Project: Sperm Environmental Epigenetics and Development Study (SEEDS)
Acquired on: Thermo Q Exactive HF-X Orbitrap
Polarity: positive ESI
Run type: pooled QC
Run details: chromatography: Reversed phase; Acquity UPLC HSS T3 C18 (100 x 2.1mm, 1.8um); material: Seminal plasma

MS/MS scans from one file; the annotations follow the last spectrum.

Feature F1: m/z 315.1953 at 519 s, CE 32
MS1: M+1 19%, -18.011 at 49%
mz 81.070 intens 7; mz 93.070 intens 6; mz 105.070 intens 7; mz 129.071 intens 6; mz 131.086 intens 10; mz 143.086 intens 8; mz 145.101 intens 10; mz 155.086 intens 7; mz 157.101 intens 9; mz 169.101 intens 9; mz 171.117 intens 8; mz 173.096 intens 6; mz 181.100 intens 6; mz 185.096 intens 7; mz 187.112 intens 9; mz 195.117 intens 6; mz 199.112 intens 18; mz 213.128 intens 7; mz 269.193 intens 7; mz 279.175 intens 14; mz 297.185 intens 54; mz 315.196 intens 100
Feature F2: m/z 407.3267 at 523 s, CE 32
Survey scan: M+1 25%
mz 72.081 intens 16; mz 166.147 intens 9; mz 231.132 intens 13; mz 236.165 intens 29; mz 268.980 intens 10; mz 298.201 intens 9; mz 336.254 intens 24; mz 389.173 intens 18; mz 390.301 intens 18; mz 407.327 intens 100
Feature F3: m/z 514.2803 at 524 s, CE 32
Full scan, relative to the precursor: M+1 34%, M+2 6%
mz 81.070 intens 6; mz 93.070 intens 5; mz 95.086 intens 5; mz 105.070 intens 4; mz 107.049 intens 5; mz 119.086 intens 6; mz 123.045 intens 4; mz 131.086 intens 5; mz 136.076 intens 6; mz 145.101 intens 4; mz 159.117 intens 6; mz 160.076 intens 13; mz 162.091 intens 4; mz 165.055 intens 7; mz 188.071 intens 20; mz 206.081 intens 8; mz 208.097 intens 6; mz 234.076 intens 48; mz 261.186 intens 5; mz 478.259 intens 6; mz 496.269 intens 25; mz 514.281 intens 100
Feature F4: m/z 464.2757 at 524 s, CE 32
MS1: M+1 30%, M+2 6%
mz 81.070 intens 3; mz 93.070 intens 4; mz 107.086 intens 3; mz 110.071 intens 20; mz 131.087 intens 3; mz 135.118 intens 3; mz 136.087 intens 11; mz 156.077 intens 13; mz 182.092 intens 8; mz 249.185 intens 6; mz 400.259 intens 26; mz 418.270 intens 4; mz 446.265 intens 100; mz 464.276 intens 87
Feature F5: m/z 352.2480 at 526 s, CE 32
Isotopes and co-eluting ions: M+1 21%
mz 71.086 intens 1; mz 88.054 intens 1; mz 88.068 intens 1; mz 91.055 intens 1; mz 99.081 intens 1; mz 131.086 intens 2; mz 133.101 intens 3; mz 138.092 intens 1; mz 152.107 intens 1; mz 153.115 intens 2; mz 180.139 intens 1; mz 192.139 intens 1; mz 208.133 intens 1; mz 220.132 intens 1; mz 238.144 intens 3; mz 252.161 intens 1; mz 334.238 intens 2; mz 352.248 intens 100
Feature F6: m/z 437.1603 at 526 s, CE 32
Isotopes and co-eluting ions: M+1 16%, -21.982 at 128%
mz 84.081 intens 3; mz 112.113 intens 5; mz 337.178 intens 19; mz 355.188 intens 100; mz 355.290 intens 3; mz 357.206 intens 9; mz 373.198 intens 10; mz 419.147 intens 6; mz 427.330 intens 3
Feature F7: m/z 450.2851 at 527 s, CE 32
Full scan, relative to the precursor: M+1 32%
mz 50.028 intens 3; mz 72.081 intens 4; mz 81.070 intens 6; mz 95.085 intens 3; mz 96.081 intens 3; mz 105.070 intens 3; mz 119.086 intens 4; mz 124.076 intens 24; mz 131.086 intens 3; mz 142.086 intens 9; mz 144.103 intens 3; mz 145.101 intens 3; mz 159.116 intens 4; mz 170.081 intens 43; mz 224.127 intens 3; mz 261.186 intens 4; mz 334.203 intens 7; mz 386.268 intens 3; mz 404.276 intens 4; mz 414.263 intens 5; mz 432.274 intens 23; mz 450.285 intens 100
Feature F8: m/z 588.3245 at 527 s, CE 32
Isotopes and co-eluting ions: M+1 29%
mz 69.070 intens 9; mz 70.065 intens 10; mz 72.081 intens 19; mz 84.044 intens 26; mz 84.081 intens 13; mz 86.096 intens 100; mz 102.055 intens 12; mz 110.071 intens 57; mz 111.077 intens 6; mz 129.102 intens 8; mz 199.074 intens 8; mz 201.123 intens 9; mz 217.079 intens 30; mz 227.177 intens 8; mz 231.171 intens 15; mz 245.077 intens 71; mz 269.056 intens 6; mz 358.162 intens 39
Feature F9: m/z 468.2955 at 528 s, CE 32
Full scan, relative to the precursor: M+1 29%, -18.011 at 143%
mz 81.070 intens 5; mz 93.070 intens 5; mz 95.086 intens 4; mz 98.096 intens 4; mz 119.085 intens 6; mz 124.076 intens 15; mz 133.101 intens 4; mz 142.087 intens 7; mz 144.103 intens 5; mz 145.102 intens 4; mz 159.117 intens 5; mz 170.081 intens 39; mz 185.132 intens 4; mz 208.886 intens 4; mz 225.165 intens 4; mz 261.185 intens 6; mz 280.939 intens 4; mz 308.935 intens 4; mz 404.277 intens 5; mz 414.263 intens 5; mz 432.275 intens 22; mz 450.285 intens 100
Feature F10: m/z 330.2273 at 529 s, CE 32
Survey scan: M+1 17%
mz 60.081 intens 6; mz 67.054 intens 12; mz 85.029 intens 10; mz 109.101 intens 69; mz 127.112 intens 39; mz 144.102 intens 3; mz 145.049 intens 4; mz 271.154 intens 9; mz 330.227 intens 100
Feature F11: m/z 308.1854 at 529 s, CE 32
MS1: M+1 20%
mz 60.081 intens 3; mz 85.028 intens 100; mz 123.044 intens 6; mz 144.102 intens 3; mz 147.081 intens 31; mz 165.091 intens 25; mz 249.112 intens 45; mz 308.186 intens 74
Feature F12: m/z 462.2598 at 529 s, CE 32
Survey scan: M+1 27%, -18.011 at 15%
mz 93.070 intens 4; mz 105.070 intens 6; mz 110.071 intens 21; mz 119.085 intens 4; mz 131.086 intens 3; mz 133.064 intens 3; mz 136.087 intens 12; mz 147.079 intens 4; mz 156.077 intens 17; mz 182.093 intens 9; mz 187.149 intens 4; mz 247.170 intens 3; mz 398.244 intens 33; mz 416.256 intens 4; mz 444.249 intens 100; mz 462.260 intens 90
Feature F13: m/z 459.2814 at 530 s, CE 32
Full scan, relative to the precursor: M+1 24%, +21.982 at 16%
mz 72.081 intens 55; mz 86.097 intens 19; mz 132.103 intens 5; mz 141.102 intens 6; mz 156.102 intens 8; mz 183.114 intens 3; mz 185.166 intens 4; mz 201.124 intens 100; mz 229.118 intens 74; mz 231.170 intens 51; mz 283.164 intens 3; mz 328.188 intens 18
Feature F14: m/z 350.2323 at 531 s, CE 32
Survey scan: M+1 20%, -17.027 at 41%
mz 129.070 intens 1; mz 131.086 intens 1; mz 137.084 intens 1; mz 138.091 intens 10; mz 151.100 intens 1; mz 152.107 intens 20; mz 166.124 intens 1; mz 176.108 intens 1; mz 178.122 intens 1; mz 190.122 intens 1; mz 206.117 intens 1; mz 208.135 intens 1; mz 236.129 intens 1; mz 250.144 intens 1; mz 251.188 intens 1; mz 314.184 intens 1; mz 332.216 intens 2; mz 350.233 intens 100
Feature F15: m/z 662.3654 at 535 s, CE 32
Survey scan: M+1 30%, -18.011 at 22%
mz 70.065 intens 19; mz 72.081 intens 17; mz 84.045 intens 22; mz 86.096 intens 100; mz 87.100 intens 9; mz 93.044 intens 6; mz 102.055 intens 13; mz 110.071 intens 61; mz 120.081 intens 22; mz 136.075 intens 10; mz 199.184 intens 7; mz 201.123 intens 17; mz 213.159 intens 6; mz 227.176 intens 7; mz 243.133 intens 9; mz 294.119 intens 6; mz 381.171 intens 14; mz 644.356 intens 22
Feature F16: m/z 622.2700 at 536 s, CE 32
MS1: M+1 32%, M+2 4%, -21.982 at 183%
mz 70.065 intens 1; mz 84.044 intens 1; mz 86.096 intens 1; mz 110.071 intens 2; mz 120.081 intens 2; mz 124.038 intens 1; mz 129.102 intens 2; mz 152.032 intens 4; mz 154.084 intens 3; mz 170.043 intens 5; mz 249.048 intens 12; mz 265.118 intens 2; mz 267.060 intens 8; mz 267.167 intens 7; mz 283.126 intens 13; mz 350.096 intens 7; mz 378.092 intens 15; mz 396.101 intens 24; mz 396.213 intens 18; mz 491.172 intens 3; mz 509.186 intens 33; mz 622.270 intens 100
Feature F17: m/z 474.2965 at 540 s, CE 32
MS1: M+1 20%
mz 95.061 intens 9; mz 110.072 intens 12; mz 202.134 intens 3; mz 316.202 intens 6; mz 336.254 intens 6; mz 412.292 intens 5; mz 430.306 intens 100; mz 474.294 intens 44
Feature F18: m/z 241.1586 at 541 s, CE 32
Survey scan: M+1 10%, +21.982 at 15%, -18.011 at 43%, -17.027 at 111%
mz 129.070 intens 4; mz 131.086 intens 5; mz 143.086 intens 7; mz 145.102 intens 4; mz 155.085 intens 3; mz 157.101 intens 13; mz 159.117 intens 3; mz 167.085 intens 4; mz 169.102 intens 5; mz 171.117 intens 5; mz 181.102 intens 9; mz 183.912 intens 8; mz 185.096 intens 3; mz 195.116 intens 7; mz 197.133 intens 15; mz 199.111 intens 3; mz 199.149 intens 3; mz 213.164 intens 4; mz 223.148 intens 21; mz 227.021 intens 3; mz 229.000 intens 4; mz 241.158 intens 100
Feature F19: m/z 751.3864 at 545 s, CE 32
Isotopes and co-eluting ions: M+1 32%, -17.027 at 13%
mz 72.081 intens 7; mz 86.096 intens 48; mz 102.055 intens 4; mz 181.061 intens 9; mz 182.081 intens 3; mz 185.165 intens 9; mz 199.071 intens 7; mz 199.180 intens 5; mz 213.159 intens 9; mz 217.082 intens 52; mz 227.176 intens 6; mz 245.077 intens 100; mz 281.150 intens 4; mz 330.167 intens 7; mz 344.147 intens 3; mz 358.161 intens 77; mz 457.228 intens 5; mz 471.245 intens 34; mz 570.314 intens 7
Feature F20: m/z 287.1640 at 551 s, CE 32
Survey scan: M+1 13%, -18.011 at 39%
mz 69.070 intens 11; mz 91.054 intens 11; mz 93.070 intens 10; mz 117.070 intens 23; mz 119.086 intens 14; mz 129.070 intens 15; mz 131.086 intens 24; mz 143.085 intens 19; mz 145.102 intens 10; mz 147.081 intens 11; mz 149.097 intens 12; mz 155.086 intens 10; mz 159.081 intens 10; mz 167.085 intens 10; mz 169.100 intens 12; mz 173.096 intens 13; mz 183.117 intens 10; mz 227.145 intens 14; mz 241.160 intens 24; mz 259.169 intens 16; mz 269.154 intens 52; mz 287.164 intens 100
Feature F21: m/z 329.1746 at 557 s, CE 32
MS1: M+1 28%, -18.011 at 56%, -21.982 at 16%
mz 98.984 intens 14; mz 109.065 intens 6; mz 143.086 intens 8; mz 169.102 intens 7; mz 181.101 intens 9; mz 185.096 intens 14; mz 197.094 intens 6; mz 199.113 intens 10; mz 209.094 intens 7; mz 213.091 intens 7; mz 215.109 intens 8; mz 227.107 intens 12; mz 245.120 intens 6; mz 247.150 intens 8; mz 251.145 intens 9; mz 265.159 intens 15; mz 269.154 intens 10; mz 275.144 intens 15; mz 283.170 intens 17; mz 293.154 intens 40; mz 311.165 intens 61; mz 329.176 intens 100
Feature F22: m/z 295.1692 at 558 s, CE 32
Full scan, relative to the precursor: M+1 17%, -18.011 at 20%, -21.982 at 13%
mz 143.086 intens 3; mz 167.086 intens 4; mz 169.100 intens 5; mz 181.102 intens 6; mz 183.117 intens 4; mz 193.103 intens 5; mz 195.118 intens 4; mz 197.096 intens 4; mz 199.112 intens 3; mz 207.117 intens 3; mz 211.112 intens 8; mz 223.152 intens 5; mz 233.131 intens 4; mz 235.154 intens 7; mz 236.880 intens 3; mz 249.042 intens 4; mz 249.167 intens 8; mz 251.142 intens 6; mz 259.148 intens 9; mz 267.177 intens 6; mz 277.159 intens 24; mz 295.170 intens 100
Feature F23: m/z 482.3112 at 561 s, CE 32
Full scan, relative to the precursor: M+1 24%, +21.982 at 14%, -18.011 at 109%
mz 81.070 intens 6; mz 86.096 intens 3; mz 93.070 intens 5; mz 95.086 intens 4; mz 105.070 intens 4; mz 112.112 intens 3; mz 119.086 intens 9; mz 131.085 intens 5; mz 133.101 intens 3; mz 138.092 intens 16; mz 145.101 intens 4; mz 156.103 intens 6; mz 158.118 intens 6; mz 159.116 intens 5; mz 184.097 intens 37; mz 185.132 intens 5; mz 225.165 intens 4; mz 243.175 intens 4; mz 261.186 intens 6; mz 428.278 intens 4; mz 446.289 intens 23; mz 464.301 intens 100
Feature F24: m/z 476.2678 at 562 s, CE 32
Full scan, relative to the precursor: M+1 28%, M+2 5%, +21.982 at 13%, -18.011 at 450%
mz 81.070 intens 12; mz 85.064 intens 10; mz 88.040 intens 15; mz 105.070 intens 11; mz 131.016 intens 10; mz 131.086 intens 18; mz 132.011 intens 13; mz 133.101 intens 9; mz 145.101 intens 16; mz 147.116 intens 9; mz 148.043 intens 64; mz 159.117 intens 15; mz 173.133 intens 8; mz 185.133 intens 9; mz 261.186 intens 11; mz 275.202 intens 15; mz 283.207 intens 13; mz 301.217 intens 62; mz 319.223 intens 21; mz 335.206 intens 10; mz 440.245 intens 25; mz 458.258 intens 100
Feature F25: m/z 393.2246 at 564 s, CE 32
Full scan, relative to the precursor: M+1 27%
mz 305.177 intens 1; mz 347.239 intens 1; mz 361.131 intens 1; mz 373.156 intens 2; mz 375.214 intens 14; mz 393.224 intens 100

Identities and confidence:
F1 (315.1953): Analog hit: a known compound | CCCCC=CC=CC1=C(C=CCCCCC(=O)O)CCC1=O | [M+H]+ | delta -2.0157 | -H2. Ion C20H27O3+, neutral C20H26O3. Most simply two fewer hydrogens (one more ring or double bond), position undetermined. The link is tentative.
Fragment ions: 81.070 C6H9+; 93.070 C7H9+; 105.070 C8H9+; 129.071 C10H9+; 131.086 C10H11+; 143.086 C11H11+; 145.101 C11H13+; 155.086 C12H11+; 157.101 C12H13+; 169.101 C13H13+; 171.117 C13H15+; 173.096 C12H13O+; 185.096 C13H13O+; 187.112 C13H15O+; 199.112 C14H15O+; 213.128 C15H17O+; 279.175 C20H23O+ (2 H2O lost); 297.185 C20H25O2+ (H2O lost); 315.196 C20H27O3+ (precursor)
F2 (407.3267): Ion formula C24H43N2O3+; adduct and structure open.
Fragment ions: 72.081 C4H10N+; 236.165 C14H22NO2+; 336.254 C20H34NO3+ (C4H9N lost); 390.301 C24H40NO3+ (NH3 lost); 407.327 C24H43N2O3+ (precursor)
F3 (514.2803): Best ion formula, uncertain: C29H40NO7+.
Fragment ions: 81.070 C6H9+; 93.070 C7H9+; 95.086 C7H11+; 105.070 C8H9+; 107.049 C7H7O+; 119.086 C9H11+; 123.045 C7H7O2+; 131.086 C10H11+; 136.076 C8H10NO+; 145.101 C11H13+; 159.117 C12H15+; 160.076 C10H10NO+; 162.091 C10H12NO+; 165.055 C9H9O3+; 188.071 C11H10NO2+; 206.081 C11H12NO3+; 208.097 C11H14NO3+; 234.076 C12H12NO4+; 261.186 C17H25O2+; 478.259 C29H36NO5+ (2 H2O lost); 496.269 C29H38NO6+ (H2O lost); 514.281 C29H40NO7+ (precursor)
F4 (464.2757): C24H38N3O6+; most likely C24H37N3O6 as [M+H]+. No structure assigned.
Fragment ions: 93.070 C7H9+; 110.071 C5H8N3+; 136.087 C7H10N3+; 156.077 C6H10N3O2+; 182.092 C8H12N3O2+; 249.185 C16H25O2+; 400.259 C23H34N3O3+ (CH2O2 + H2O lost); 418.270 C23H36N3O4+ (CH2O2 lost); 446.265 C24H36N3O5+ (H2O lost); 464.276 C24H38N3O6+ (precursor)
F5 (352.2480): Ion formula C20H34NO4+; adduct and structure open.
Fragment ions: 71.086 C5H11+; 91.055 C7H7+; 99.081 C6H11O+; 131.086 C10H11+; 133.101 C10H13+; 138.092 C8H12NO+; 152.107 C9H14NO+; 180.139 C11H18NO+; 192.139 C12H18NO+; 208.133 C12H18NO2+; 238.144 C13H20NO3+; 334.238 C20H32NO3+ (H2O lost); 352.248 C20H34NO4+ (precursor)
F6 (437.1603): C20H30NaO7S+; most likely C20H30O7S as [M+Na]+. No structure assigned.
Fragment ions: 355.188 C20H28NaO4+ (H2O3S lost); 373.198 C20H30NaO5+ (O2S lost)
F7 (450.2851): Ion formula C25H40NO6+; adduct and structure open.
Fragment ions: 72.081 C4H10N+; 81.070 C6H9+; 95.085 C7H11+; 96.081 C6H10N+; 105.070 C8H9+; 119.086 C9H11+; 124.076 C7H10NO+; 131.086 C10H11+; 142.086 C7H12NO2+; 144.103 C7H14NO2+; 145.101 C11H13+; 159.116 C12H15+; 170.081 C8H12NO3+; 224.127 C12H18NO3+; 261.186 C17H25O2+; 414.263 C25H36NO4+ (2 H2O lost); 432.274 C25H38NO5+ (H2O lost); 450.285 C25H40NO6+ (precursor)
F8 (588.3245): C26H46N5O10+; most likely C26H45N5O10 as [M+H]+. No structure assigned.
Fragment ions: 69.070 C5H9+; 70.065 C4H8N+; 72.081 C4H10N+; 84.044 C4H6NO+; 84.081 C5H10N+; 86.096 C5H12N+; 102.055 C4H8NO2+; 110.071 C5H8N3+; 129.102 C6H13N2O+; 201.123 C9H17N2O3+; 231.171 C11H23N2O3+; 245.077 C9H13N2O6+; 269.056 C14H9N2O4+
F9 (468.2955): Ion formula C25H42NO7+; adduct and structure open.
Fragment ions: 81.070 C6H9+; 93.070 C7H9+; 98.096 C6H12N+; 119.085 C9H11+; 124.076 C7H10NO+; 133.101 C10H13+; 142.087 C7H12NO2+; 144.103 C7H14NO2+; 159.117 C12H15+; 170.081 C8H12NO3+; 185.132 C14H17+; 225.165 C17H21+; 261.185 C17H25O2+; 414.263 C25H36NO4+ (3 H2O lost); 432.275 C25H38NO5+ (2 H2O lost); 450.285 C25H40NO6+ (H2O lost)
F10 (330.2273): Ion formula C17H32NO5+; adduct and structure open.
Fragment ions: 60.081 C3H10N+; 67.054 C5H7+; 85.029 C4H5O2+; 109.101 C8H13+; 127.112 C8H15O+; 144.102 C7H14NO2+; 145.049 C6H9O4+; 271.154 C14H23O5+ (C3H9N lost); 330.227 C17H32NO5+ (precursor)
F11 (308.1854): Ion formula C17H26NO4+; adduct and structure open.
Fragment ions: 85.028 C4H5O2+; 123.044 C7H7O2+; 147.081 C10H11O+; 165.091 C10H13O2+; 249.112 C14H17O4+ (C3H9N lost); 308.186 C17H26NO4+ (precursor)
F12 (462.2598): C24H36N3O6+; most likely C24H35N3O6 as [M+H]+. No structure assigned.
Chance of each structure for C24H35N3O6 [M+H]+: CCCCCC(O)C=CC1C(O)CC(=O)C1CC=CCC(=O)NC(Cc1cnc[nH]1)C(=O)O (in silico) (14%); something else (86%)
Fragment ions: 105.070 C8H9+; 110.071 C5H8N3+; 136.087 C7H10N3+; 156.077 C6H10N3O2+; 182.093 C8H12N3O2+; 398.244 C23H32N3O3+ (CH2O2 + H2O lost); 444.249 C24H34N3O5+ (H2O lost); 462.260 C24H36N3O6+ (precursor)
F13 (459.2814): C21H39N4O7+; most likely C21H38N4O7 as [M+H]+. No structure assigned.
Fragment ions: 72.081 C4H10N+; 86.097 C5H12N+; 132.103 C6H14NO2+; 141.102 C7H13N2O+; 156.102 C8H14NO2+; 201.124 C9H17N2O3+; 229.118 C10H17N2O4+; 231.170 C11H23N2O3+; 328.188 C15H26N3O5+
F14 (350.2323): Ion formula C20H32NO4+; adduct and structure open.
Fragment ions: 129.070 C10H9+; 131.086 C10H11+; 138.091 C8H12NO+; 152.107 C9H14NO+; 166.124 C10H16NO+; 176.108 C11H14NO+; 178.122 C11H16NO+; 236.129 C13H18NO3+; 250.144 C14H20NO3+; 350.233 C20H32NO4+ (precursor)
F15 (662.3654): Level 4: C38H46F3N5O2 | [M+H]+.
Fragment ions: 70.065 C4H8N+; 72.081 C4H10N+; 84.045 C4H6NO+; 86.096 C5H12N+; 93.044 C5H5N2+; 102.055 C4H8NO2+; 110.071 C5H8N3+; 136.075 C8H10NO+; 227.176 C12H23N2O2+; 243.133 C9H18F3N2O2+; 381.171 C24H21N4O+; 644.356 C38H45F3N5O+ (H2O lost)
F16 (622.2700): C26H41N5NaO11+; most likely C26H41N5O11 as [M+Na]+. No structure assigned.
Fragment ions: 70.065 C4H8N+; 84.044 C4H6NO+; 86.096 C5H12N+; 110.071 C5H8N3+; 120.081 C8H10N+; 129.102 C6H13N2O+; 152.032 C5H7NNaO3+; 154.084 C6H13NNaO2+; 249.048 C9H10N2NaO5+; 265.118 C13H17N2O4+; 267.060 C9H9N5O5+•; 283.126 C11H20N2NaO5+; 350.096 C13H17N3NaO7+; 378.092 C14H17N3NaO8+; 396.213 C19H30N3O6+; 509.186 C20H30N4NaO10+; 622.270 C26H41N5NaO11+ (precursor)
F17 (474.2965): Ion formula C26H40N3O5+; adduct and structure open.
Fragment ions: 95.061 C5H7N2+; 110.072 C5H8N3+; 316.202 C18H26N3O2+; 336.254 C20H34NO3+; 430.306 C25H40N3O3+ (CO2 lost); 474.294 C26H40N3O5+ (precursor)
F18 (241.1586): Ion formula C17H21O+; adduct and structure open.
Fragment ions: 129.070 C10H9+; 131.086 C10H11+; 143.086 C11H11+ (C6H10O lost); 155.085 C12H11+ (C5H10O lost); 157.101 C12H13+ (C5H8O lost); 159.117 C12H15+ (C5H6O lost); 167.085 C13H11+ (C4H10O lost); 169.102 C13H13+ (C4H8O lost); 171.117 C13H15+ (C4H6O lost); 181.102 C14H13+ (C3H8O lost); 185.096 C13H13O+ (C4H8 lost); 195.116 C15H15+ (C2H6O lost); 197.133 C15H17+ (C2H4O lost); 199.149 C15H19+ (C2H2O lost); 213.164 C16H21+ (CO lost); 223.148 C17H19+ (H2O lost); 241.158 C17H21O+ (precursor)
F19 (751.3864): C35H55N6O12+; most likely C35H54N6O12 as [M+H]+. No structure assigned.
Fragment ions: 72.081 C4H10N+; 86.096 C5H12N+; 102.055 C4H8NO2+; 181.061 C8H9N2O3+; 185.165 C10H21N2O+; 199.180 C11H23N2O+; 217.082 C8H13N2O5+; 227.176 C12H23N2O2+; 245.077 C9H13N2O6+; 330.167 C14H24N3O6+; 358.161 C15H24N3O7+; 570.314 C26H44N5O9+
F20 (287.1640): Ion formula C18H23O3+; adduct and structure open.
Fragment ions: 69.070 C5H9+; 91.054 C7H7+; 93.070 C7H9+; 117.070 C9H9+; 119.086 C9H11+; 129.070 C10H9+; 131.086 C10H11+; 143.085 C11H11+; 145.102 C11H13+; 147.081 C10H11O+; 149.097 C10H13O+; 155.086 C12H11+; 159.081 C11H11O+; 167.085 C13H11+; 169.100 C13H13+; 173.096 C12H13O+; 183.117 C14H15+; 259.169 C17H23O2+ (CO lost); 269.154 C18H21O2+ (H2O lost); 287.164 C18H23O3+ (precursor)
F21 (329.1746): Ion formula C20H25O4+; adduct and structure open.
Fragment ions: 109.065 C7H9O+; 143.086 C11H11+; 181.101 C14H13+; 185.096 C13H13O+; 213.091 C14H13O2+; 227.107 C15H15O2+; 265.159 C19H21O+ (CH2O2 + H2O lost); 269.154 C18H21O2+ (C2H4O2 lost); 283.170 C19H23O2+ (CH2O2 lost); 293.154 C20H21O2+ (2 H2O lost); 311.165 C20H23O3+ (H2O lost); 329.176 C20H25O4+ (precursor)
F22 (295.1692): Ion formula C20H23O2+; adduct and structure open.
Fragment ions: 143.086 C11H11+; 167.086 C13H11+; 169.100 C13H13+; 183.117 C14H15+; 195.118 C15H15+; 197.096 C14H13O+ (C6H10O lost); 199.112 C14H15O+ (C6H8O lost); 207.117 C16H15+ (C4H8O2 lost); 211.112 C15H15O+ (C5H8O lost); 251.142 C18H19O+ (C2H4O lost); 259.148 C20H19+ (2 H2O lost); 277.159 C20H21O+ (H2O lost); 295.170 C20H23O2+ (precursor)
F23 (482.3112): Ion formula C26H44NO7+; adduct and structure open.
Fragment ions: 81.070 C6H9+; 93.070 C7H9+; 105.070 C8H9+; 119.086 C9H11+; 131.085 C10H11+; 138.092 C8H12NO+; 158.118 C8H16NO2+; 159.116 C12H15+; 184.097 C9H14NO3+; 185.132 C14H17+; 243.175 C17H23O+; 446.289 C26H40NO5+ (2 H2O lost); 464.301 C26H42NO6+ (H2O lost)
F24 (476.2678): C23H42NO7S+; most likely C23H41NO7S as [M+H]+. No structure assigned. Class: Fatty Acyls.
Fragment ions: 81.070 C6H9+; 85.064 C5H9O+; 88.040 C3H6NO2+; 105.070 C8H9+; 131.016 C5H7O2S+; 131.086 C10H11+; 132.011 C4H6NO2S+; 133.101 C10H13+; 145.101 C11H13+; 147.116 C11H15+; 148.043 C5H10NO2S+; 159.117 C12H15+; 173.133 C13H17+; 185.133 C14H17+; 261.186 C17H25O2+; 283.207 C20H27O+; 301.217 C20H29O2+; 335.206 C16H31O7+; 458.258 C23H40NO6S+ (H2O lost)
F25 (393.2246): Ion formula C20H34NaO6+; adduct and structure open.
Chance of each structure for C20H34O6 [M+Na]+: 6-keto-PGF1a, CCCCCC(O)C=CC1C(O)CC(O)C1CC(=O)CCCCC(=O)O (36%); grayanotoxin III, CC1(O)CC23CC(O)C4(O)C(CC(O)C4(C)C)C(C)(O)C2CCC1C3O (5%); Kalmanol, CC1(O)CC2(O)CC(O)C3(O)C(CC(O)C3(C)C)C(C)(O)C3CCC1C32 (4%); something else (55%)
Fragment ions: 375.214 C20H32NaO5+ (H2O lost); 393.224 C20H34NaO6+ (precursor)
